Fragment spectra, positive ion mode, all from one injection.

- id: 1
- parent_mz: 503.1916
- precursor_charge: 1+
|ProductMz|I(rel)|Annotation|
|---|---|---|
|137.0597|999|C8H9O2+|
|161.0596|206|C10H9O2+|
|175.0753|424|C11H11O2+|
|187.0753|129|C12H11O2+|
|279.1014|243|C18H15O3+|
|291.1012|159|C19H15O3+|
|311.1275|636|C19H19O4+|
|323.1275|337|C20H19O4+|
|327.1953|127|C21H27O3+|
|485.2897|259||
Call: The ion is C26H31O10+. Estimated probability 1.00. RT = 4.4 min

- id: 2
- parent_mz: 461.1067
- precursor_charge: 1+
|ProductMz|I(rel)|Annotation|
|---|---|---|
|311.0547|999|C17H11O6+|
|336.3506|90||
|337.0703|120|C19H13O6+|
|341.0647|271|C18H13O7+|
|365.0654|472|C20H13O7+ loss of C2H8O4|
|377.0665|134|C21H13O7+ loss of CH8O4|
|389.0642|111|C22H13O7+ loss of H8O4|
|395.0788|174||
|407.0770|303|C22H15O8+ loss of 3 H2O|
|425.0869|215|C22H17O9+ loss of 2 H2O|
Call: Ion C22H21O11+, likely [M+H]+ of C22H20O11; structure open. Estimated probability 0.93. RT = 1.9 min

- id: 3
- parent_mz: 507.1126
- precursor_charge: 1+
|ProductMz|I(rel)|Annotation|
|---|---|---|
|299.0549|429|C16H11O6+|
|327.0496|429|C17H11O7+|
|345.0603|999|C17H13O8+|
|357.0605|123|C18H13O8+|
|369.0601|94|C19H13O8+|
|387.0705|81|C19H15O9+|
|411.0710|104|C21H15O9+ loss of C2H8O4|
|441.0822|41|C22H17O10+ loss of CH6O3|
|453.0809|53|C23H17O10+ loss of 3 H2O|
|471.0914|50|C23H19O11+ loss of 2 H2O|
Call: Ion C23H23O13+, likely [M+H]+ of C23H22O13; structure open. Estimated probability 0.97. RT = 4.3 min

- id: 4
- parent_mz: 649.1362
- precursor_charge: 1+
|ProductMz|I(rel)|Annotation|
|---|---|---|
|185.0420|52|C6H10NaO5+|
|317.0842|999|C11H18NaO9+|
|354.0346|26||
|355.0420|137|C16H12NaO8+|
|649.1370|691|C27H30NaO17+ precursor|
Call: Ion C27H30NaO17+, likely [M+Na]+ of C27H30O17; structure open. Estimated probability 0.99. RT = 4.3 min

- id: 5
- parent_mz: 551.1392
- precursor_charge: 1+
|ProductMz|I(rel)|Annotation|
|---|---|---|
|281.1245|35||
|313.0703|164|C17H13O6+|
|325.0703|53|C18H13O6+|
|343.0810|999|C18H15O7+|
|353.0656|54|C19H13O7+|
|369.0602|82|C19H13O8+|
|371.0758|221|C19H15O8+|
|387.0707|547|C19H15O9+|
|389.0856|50|C19H17O9+|
|405.0814|949|C19H17O10+|
Call: Ion C25H27O14+, likely [M+H]+ of C25H26O14; structure open. Estimated probability 0.84. RT = 4.4 min

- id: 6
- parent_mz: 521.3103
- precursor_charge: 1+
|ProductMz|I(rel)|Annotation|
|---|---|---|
|123.0806|236|C8H11O+|
|149.0961|281|C10H13O+|
|167.1066|999|C10H15O2+|
|309.1847|204||
|367.2267|268||
|449.2686|625|C29H37O4+ loss of H8O4|
|467.2792|628|C29H39O5+ loss of 3 H2O|
|485.2898|241|C29H41O6+ loss of 2 H2O|
|503.3005|385|C29H43O7+ loss of H2O|
|521.3109|898|C29H45O8+ precursor|
Call: The ion is C29H45O8+. Estimated probability 0.95. RT = 4.7 min

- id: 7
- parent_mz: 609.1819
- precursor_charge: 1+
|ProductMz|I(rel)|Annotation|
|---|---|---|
|297.0754|862|C17H13O5+|
|313.0697|197|C17H13O6+|
|327.0858|483|C18H15O6+|
|351.0858|262|C20H15O6+|
|393.0963|293||
|397.0918|640|C21H17O8+|
|411.1069|304|C22H19O8+|
|415.1022|393|C21H19O9+|
|429.1189|350|C22H21O9+|
|447.1300|999|C22H23O10+|
Call: Ion C28H33O15+, likely [M+H]+ of C28H32O15; structure open. Estimated probability 0.85. RT = 4.9 min

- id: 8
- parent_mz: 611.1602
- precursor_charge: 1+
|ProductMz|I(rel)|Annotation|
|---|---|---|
|329.0652|410|C17H13O7+|
|341.0653|625|C18H13O7+|
|353.0655|515|C19H13O7+|
|371.0756|365|C19H15O8+|
|395.0760|814||
|425.0865|551||
|437.0858|359||
|443.0970|486|C22H19O10+|
|455.0972|470||
|473.1078|999|C23H21O11+|
Call: The ion is C27H31O16+. Estimated probability 1.00. RT = 3.6 min

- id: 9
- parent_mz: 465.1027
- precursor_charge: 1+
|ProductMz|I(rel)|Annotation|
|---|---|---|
|299.0548|711|C16H11O6+|
|315.0496|655|C16H11O7+|
|329.0649|524|C17H13O7+|
|345.0605|694|C17H13O8+|
|353.0648|391|C19H13O7+|
|369.0589|465|C19H13O8+ loss of C2H8O4|
|393.0591|284|C21H13O8+ loss of H8O4|
|411.0710|999|C21H15O9+ loss of 3 H2O|
|429.0817|881|C21H17O10+ loss of 2 H2O|
|447.0925|458|C21H19O11+ loss of H2O|
Call: The ion is C21H21O12+. Estimated probability 1.00. RT = 3.9 min

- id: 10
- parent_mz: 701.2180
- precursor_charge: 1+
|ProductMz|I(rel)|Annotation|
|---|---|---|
|163.0864|60|C9H11N2O+|
|205.0971|57|C11H13N2O2+|
|223.1075|81|C11H15N2O3+|
|241.1181|376|C11H17N2O4+|
|271.0598|57||
|283.0600|151||
|443.1238|127||
|503.1451|192||
|521.1553|429|C19H29N4O11S+|
|539.1657|999|C19H31N4O12S+|
Call: Level 4: C25H40N4O17S | [M+H]+. RT = 4.7 min

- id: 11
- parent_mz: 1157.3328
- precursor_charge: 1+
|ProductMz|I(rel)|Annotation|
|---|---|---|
|313.0705|54|C17H13O6+|
|381.0965|109|C21H17O7+|
|399.1074|114|C21H19O8+|
|417.1176|999|C21H21O9+|
|579.1706|152||
Call: The ion is C54H61O28+. Estimated probability 1.00. RT = 4.5 min

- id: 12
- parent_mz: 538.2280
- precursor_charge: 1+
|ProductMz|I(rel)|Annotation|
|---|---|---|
|137.0597|999|C8H9O2+|
|161.0596|249|C10H9O2+|
|175.0753|373|C11H11O2+|
|187.0751|86|C12H11O2+|
|279.1016|190|C18H15O3+|
|291.1009|78|C19H15O3+|
|311.1275|514|C19H19O4+|
|323.1275|202||
|329.1380|96|C19H21O5+|
|341.1378|162|C20H21O5+|
Call: Putatively Dehydrodiconiferyl alcohol 4-O-beta-D-glucopyranoside (C26H32O11, [M+NH4]+): COc1cc(C2Oc3c(OC)cc(C=CCO)cc3C2CO)ccc1OC1OC(CO)C(O)C(O)C1O Isomers are not excluded. RT = 4.4 min

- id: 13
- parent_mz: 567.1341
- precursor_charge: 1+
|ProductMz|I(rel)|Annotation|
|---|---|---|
|297.0757|42|C17H13O5+|
|313.0704|177|C17H13O6+|
|325.0702|62|C18H13O6+|
|341.0651|29||
|343.0810|999|C18H15O7+|
|369.0602|80|C19H13O8+|
|387.0707|479|C19H15O9+|
|405.0813|696|C19H17O10+|
Call: Ion C25H27O15+, likely [M+H]+ of C25H26O15; structure open. Estimated probability 0.71. RT = 4.2 min

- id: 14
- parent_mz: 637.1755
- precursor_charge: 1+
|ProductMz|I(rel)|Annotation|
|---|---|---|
|271.0597|39||
|283.0598|71|C16H11O5+|
|313.0703|170|C17H13O6+|
|343.0816|25||
|377.1019|21||
|395.1172|41|C15H23O12+|
|421.0918|34||
|439.1023|157|C23H19O9+|
|457.1126|165|C23H21O10+|
|475.1233|999|C23H23O11+|
Call: Ion C29H33O16+, likely [M+H]+ of C29H32O16; structure open. Class: Flavonoids. Estimated probability 0.97. RT = 4.6 min

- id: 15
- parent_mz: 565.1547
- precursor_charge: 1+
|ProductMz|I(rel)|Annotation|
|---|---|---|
|115.0392|91|C5H7O3+|
|283.0598|509|C16H11O5+|
|313.0704|999|C17H13O6+|
|337.0704|524|C19H13O6+|
|349.0708|86||
|367.0811|559|C20H15O7+|
|379.0809|316||
|397.0915|412|C21H17O8+|
|415.1021|554|C21H19O9+|
|433.1125|463|C21H21O10+|
Call: Ion C26H29O14+, likely [M+H]+ of C26H28O14; structure open. Estimated probability 0.96. RT = 4.5 min.
Possible structures for C26H28O14 [M+H]+ (probability): O=c1cc(-c2ccc(O)cc2)oc2c(C3OC(CO)C(O)C(O)C3OC3OCC(O)C(O)C3O)c(O)cc(O)c12: 0.34; Isovitexin 2''-O-arabinoside, O=c1cc(-c2ccc(O)cc2)oc2cc(O)c(C3OC(CO)C(O)C(O)C3OC3OCC(O)C(O)C3O)c(O)c12: 0.13; something else: 0.53

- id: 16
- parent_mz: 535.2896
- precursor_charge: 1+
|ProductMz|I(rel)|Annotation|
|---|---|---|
|155.0700|263|C8H11O3+|
|189.0914|267|C12H13O2+|
|199.0963|707|C10H15O4+|
|283.1690|252|C19H23O2+|
|319.1908|370|C19H27O4+|
|381.2064|242||
|445.2376|398|C29H33O4+ loss of H10O5|
|463.2476|907|C29H35O5+ loss of H8O4|
|481.2581|514|C29H37O6+ loss of 3 H2O|
|499.2685|999|C29H39O7+ loss of 2 H2O|
Call: The ion is C29H43O9+. Estimated probability 0.98. RT = 4.3 min

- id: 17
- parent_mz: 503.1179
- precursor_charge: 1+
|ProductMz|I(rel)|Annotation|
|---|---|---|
|137.0599|26||
|297.0756|268|C17H13O5+|
|299.0574|22||
|323.0548|453|C18H11O6+|
|341.0653|999|C18H13O7+|
|503.1158|39|C24H23O12+ precursor|
Call: The ion is C24H23O12+. Estimated probability 0.98. RT = 4.7 min

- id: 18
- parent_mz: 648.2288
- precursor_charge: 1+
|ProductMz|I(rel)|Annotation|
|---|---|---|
|85.0290|131|C4H5O2+|
|381.1214|153|C21H19NO6+•|
|382.1283|402|C21H20NO6+|
|448.1388|141|C22H24O10+•|
|449.1234|81||
|466.1494|571|C25H24NO8+|
|484.1601|999|C25H26NO9+|
|528.1851|76|C27H30NO10+|
|630.2176|283|C31H36NO13+ loss of H2O|
|648.2296|211|C31H38NO14+ precursor|
Call: Ion C31H38NO14+, likely [M+H]+ of C31H37NO14; structure open. Estimated probability 0.97. RT = 4.6 min

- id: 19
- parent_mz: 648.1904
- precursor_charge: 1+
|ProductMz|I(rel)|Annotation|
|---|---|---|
|174.0761|152|C7H12NO4+|
|283.0594|97|C16H11O5+|
|299.0548|97|C16H11O6+|
|311.0548|252|C17H11O6+|
|313.0704|710|C17H13O6+|
|329.0654|132|C17H13O7+|
|341.0651|102|C18H13O7+|
|397.0919|269|C21H17O8+|
|440.0969|462|C22H18NO9+|
|502.1341|999|C24H24NO11+|
Call: Best ion formula, uncertain: C30H34NO15+. Estimated probability 0.63. RT = 4.5 min

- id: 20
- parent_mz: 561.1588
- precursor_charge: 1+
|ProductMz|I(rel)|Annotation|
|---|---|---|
|219.0291|39||
|297.0754|47|C17H13O5+|
|337.0704|56|C19H13O6+|
|353.0831|29||
|355.0807|219|C19H15O7+|
|381.0968|168|C21H17O7+|
|399.1073|999|C21H19O8+|
|415.1220|47|C18H23O11+|
|543.1494|79|C27H27O12+ loss of H2O|
|561.1600|176|C27H29O13+ precursor|
Call: The ion is C27H29O13+. Class: Flavonoids. Estimated probability 0.99. RT = 4.7 min

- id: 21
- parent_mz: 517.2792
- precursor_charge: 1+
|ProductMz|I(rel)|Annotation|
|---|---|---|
|181.0858|341|C10H13O3+|
|189.0907|261|C12H13O2+|
|207.1013|232|C12H15O3+|
|281.1533|221|C19H21O2+|
|399.2164|498|C24H31O5+|
|445.2373|516|C29H33O4+ loss of H8O4|
|463.2478|624|C29H35O5+ loss of 3 H2O|
|481.2585|862|C29H37O6+ loss of 2 H2O|
|499.2697|204|C29H39O7+ loss of H2O|
|517.2798|999|C29H41O8+ precursor|
Call: The ion is C29H41O8+. Estimated probability 0.98. RT = 4.7 min

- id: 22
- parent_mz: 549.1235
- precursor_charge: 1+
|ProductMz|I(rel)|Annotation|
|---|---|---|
|271.0600|42|C15H11O5+|
|297.0755|33||
|313.0703|108|C17H13O6+|
|325.0706|38||
|341.0656|38||
|343.0810|450|C18H15O7+|
|351.0863|38||
|369.0593|216|C19H13O8+|
|369.0980|149|C20H17O7+|
|387.0701|999|C19H15O9+|
Call: The ion is C25H25O14+. Estimated probability 0.94. RT = 4.6 min

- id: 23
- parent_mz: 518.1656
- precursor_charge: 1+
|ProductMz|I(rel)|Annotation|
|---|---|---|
|137.0232|315|C7H5O3+|
|368.1128|999|C20H18NO6+|
|405.0970|235|C23H17O7+|
|422.1227|753|C23H20NO7+ loss of C2H8O4|
|446.1239|319|C25H20NO7+ loss of H8O4|
|447.1073|233|C25H19O8+ loss of H9NO3|
|452.1346|293|C24H22NO8+ loss of CH6O3|
|464.1334|342|C25H22NO8+ loss of 3 H2O|
|482.1446|760|C25H24NO9+ loss of 2 H2O|
|500.1558|470|C25H26NO10+ loss of H2O|
Call: The ion is C25H28NO11+. Estimated probability 0.95. RT = 3.7 min

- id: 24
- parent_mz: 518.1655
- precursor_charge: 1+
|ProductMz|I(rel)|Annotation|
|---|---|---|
|177.0548|61|C10H9O3+|
|271.0598|108|C15H11O5+|
|283.0599|525|C16H11O5+|
|321.0759|380|C19H13O5+|
|338.1022|935|C19H16NO5+|
|356.1125|999|C19H18NO6+|
|380.1144|55|C21H18NO6+|
|398.1249|61|C21H20NO7+|
|422.1222|50|C23H20NO7+ loss of C2H8O4|
|500.1542|39||
Call: Best ion formula, uncertain: C25H28NO11+. Estimated probability 0.79. RT = 4.3 min

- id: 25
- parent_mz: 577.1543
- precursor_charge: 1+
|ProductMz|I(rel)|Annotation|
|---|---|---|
|297.0755|41|C17H13O5+|
|313.0706|41|C17H13O6+|
|329.0652|48|C17H13O7+|
|341.0651|69|C18H13O7+|
|371.0746|42|C19H15O8+|
|397.0915|253|C21H17O8+|
|413.0864|69|C21H17O9+|
|415.1020|999|C21H19O9+|
|431.0970|568|C21H19O10+|
|577.1534|113|C27H29O14+ precursor|
Call: Ion C27H29O14+, likely [M+H]+ of C27H28O14; structure open. Estimated probability 0.72. RT = 5.0 min

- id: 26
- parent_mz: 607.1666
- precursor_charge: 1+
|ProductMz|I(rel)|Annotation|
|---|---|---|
|311.0549|50|C17H11O6+|
|313.0703|446|C17H13O6+|
|341.0651|47|C18H13O7+|
|369.0600|21||
|385.0913|194|C20H17O8+|
|395.0759|36||
|401.0861|29||
|413.0864|233|C21H17O9+|
|427.1021|54|C22H19O9+|
|445.1125|999|C22H21O10+|
Call: The ion is C28H31O15+. Estimated probability 0.99. RT = 4.9 min

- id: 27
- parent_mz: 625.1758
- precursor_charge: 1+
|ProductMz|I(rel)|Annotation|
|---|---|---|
|313.0703|762|C17H13O6+|
|343.0810|987|C18H15O7+|
|367.0811|833|C20H15O7+|
|391.0835|92||
|397.0916|791|C21H17O8+|
|409.0918|568||
|427.1022|706|C22H19O9+|
|445.1125|999|C22H21O10+|
|463.1219|302|C22H23O11+|
|607.1639|150|C28H31O15+ loss of H2O|
Call: The ion is C28H33O16+. Estimated probability 1.00. RT = 4.1 min

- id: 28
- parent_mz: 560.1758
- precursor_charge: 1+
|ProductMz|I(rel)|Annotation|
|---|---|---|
|71.0498|84|C4H7O+|
|85.0289|128|C4H5O2+|
|311.0549|147|C17H11O6+|
|313.0705|379|C17H13O6+|
|329.0652|92|C17H13O7+|
|352.0813|768|C19H14NO6+|
|370.0921|82|C19H16NO7+|
|378.0972|102|C21H16NO6+|
|397.0917|87|C21H17O8+|
|414.1181|999|C21H20NO8+|
Call: Ion C27H30NO12+, likely [M+H]+ of C27H29NO12; structure open. Estimated probability 0.92. RT = 4.4 min

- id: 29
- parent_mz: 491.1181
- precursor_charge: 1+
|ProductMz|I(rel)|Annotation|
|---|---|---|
|329.0654|729|C17H13O7+|
|341.0653|999|C18H13O7+|
|353.0653|708|C19H13O7+|
|371.0759|606|C19H15O8+|
|395.0760|846|C21H15O8+ loss of C2H8O4|
|419.0758|220|C23H15O8+ loss of H8O4|
|425.0864|322|C22H17O9+ loss of CH6O3|
|437.0865|352|C23H17O9+ loss of 3 H2O|
|455.0969|404|C23H19O10+ loss of 2 H2O|
|473.1078|223|C23H21O11+ loss of H2O|
Call: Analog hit: Swertiajaponin | COc1cc2oc(-c3ccc(O)c(O)c3)cc(=O)c2c(O)c1C1OC(CO)C(O)C(O)C1O | [M+H]+ | delta +27.9949 | +CO. That gives C23H22O12 ([M+H]+). The link is tentative. RT = 4.6 min

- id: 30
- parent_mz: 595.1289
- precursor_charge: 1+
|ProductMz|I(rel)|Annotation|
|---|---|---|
|127.0389|41|C6H7O3+|
|159.0291|52|C6H7O5+|
|297.0753|46|C17H13O5+|
|313.0707|112|C17H13O6+|
|347.0760|999|C17H15O8+|
|397.0920|102|C21H17O8+|
|415.1015|112|C21H19O9+|
|431.0966|45|C21H19O10+|
|433.1128|236|C21H21O10+|
|449.1046|60||
Call: Ion C26H27O16+, likely [M+H]+ of C26H26O16; structure open. Class: Flavonoids. Estimated probability 0.91. RT = 5.0 min

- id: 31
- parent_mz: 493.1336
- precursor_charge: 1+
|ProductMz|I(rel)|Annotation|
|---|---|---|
|311.0549|999|C17H11O6+|
|313.0705|798|C17H13O6+|
|331.0810|291|C17H15O7+|
|341.0653|507|C18H13O7+|
|365.0653|770|C20H13O7+|
|377.0651|128|C21H13O7+|
|395.0762|382|C21H15O8+ loss of C2H10O4|
|407.0762|430|C22H15O8+ loss of CH10O4|
|425.0862|417|C22H17O9+ loss of CH8O3|
|443.0974|185|C22H19O10+ loss of CH6O2|
Call: The ion is C23H25O12+. Estimated probability 1.00. RT = 4.5 min

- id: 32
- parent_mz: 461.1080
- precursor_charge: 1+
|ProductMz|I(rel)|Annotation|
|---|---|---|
|177.0547|117|C10H9O3+|
|311.0547|999|C17H11O6+|
|337.0692|95|C19H13O6+|
|341.0651|331|C18H13O7+|
|351.0855|91|C20H15O6+|
|365.0654|506|C20H13O7+ loss of C2H8O4|
|377.0654|119|C21H13O7+ loss of CH8O4|
|395.0759|163|C21H15O8+ loss of CH6O3|
|407.0757|250|C22H15O8+ loss of 3 H2O|
|425.0853|204|C22H17O9+ loss of 2 H2O|
Call: The ion is C22H21O11+. Estimated probability 0.98. RT = 3.7 min

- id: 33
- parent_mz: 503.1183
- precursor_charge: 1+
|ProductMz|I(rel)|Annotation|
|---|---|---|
|297.0756|585|C17H13O5+|
|323.0550|301|C18H11O6+|
|341.0653|999|C18H13O7+|
Call: The ion is C24H23O12+. Estimated probability 0.98. RT = 5.1 min

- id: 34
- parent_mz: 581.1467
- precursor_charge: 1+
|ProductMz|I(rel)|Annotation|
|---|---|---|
|299.0545|562|C16H11O6+|
|329.0652|999|C17H13O7+|
|353.0652|621|C19H13O7+|
|365.0640|87||
|383.0751|499|C20H15O8+|
|395.0760|353||
|413.0858|413|C21H17O9+|
|431.0971|516|C21H19O10+|
|435.1185|156||
|449.1077|495|C21H21O11+|
Call: The ion is C26H29O15+. Class: Flavonoids. Estimated probability 1.00. RT = 4.1 min

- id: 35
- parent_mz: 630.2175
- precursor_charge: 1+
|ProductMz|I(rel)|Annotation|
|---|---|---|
|71.0498|118|C4H7O+|
|85.0289|174|C4H5O2+|
|382.1280|117|C21H20NO6+|
|422.1231|220|C23H20NO7+|
|440.1339|159|C23H22NO8+|
|449.1227|74|C25H21O8+|
|466.1494|384|C25H24NO8+|
|484.1600|999|C25H26NO9+|
|568.1813|91|C29H30NO11+ loss of C2H6O2|
|630.2173|279|C31H36NO13+ precursor|
Call: The ion is C31H36NO13+. Estimated probability 0.94. RT = 4.7 min

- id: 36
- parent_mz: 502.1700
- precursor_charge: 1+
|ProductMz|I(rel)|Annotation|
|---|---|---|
|352.1180|234|C20H18NO5+|
|382.1284|197|C21H20NO6+|
|406.1285|213|C23H20NO6+ loss of C2H8O4|
|431.1116|128|C25H19O7+ loss of H9NO3|
|448.1384|136|C25H22NO7+ loss of 3 H2O|
|449.1228|183|C25H21O8+ loss of 2 H2O + NH3|
|466.1497|429|C25H24NO8+ loss of 2 H2O|
|467.1337|188|C25H23O9+ loss of H2O + NH3|
|484.1605|999|C25H26NO9+ loss of H2O|
|502.1707|349|C25H28NO10+ precursor|
Call: Ion C25H28NO10+, likely [M+H]+ of C25H27NO10; structure open. Estimated probability 0.97. RT = 4.3 min

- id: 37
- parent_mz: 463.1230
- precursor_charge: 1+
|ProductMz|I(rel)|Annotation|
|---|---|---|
|313.0703|999|C17H13O6+|
|343.0810|898|C18H15O7+|
|353.1015|135|C20H17O6+|
|367.0809|727|C20H15O7+ loss of C2H8O4|
|379.0808|130|C21H15O7+ loss of CH8O4|
|391.0806|147|C22H15O7+ loss of H8O4|
|397.0916|333|C21H17O8+ loss of CH6O3|
|409.0915|374|C22H17O8+ loss of 3 H2O|
|427.1022|376|C22H19O9+ loss of 2 H2O|
|445.1127|196|C22H21O10+ loss of H2O|
Call: The ion is C22H23O11+. Class: Flavonoids. Estimated probability 1.00. RT = 4.5 min

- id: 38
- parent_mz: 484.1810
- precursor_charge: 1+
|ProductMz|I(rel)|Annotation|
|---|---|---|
|146.0812|510|C6H12NO3+|
|177.0546|999|C10H9O3+|
|257.0807|60|C15H13O4+|
|269.0808|70||
|287.0912|260|C16H15O5+|
|308.1335|54|C12H22NO8+|
|321.0965|69|C16H17O7+|
|339.1071|41|C16H19O8+|
|383.1120|37||
|484.1881|180||
Call: Ion C22H30NO11+, likely [M+H]+ of C22H29NO11; structure open. Estimated probability 0.93. RT = 3.8 min

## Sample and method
Organism or sample type: Ctenodon viscidulus
Mass spectrometer: Orbitrap Fusion
Setting: botanical garden, adult live plants
Data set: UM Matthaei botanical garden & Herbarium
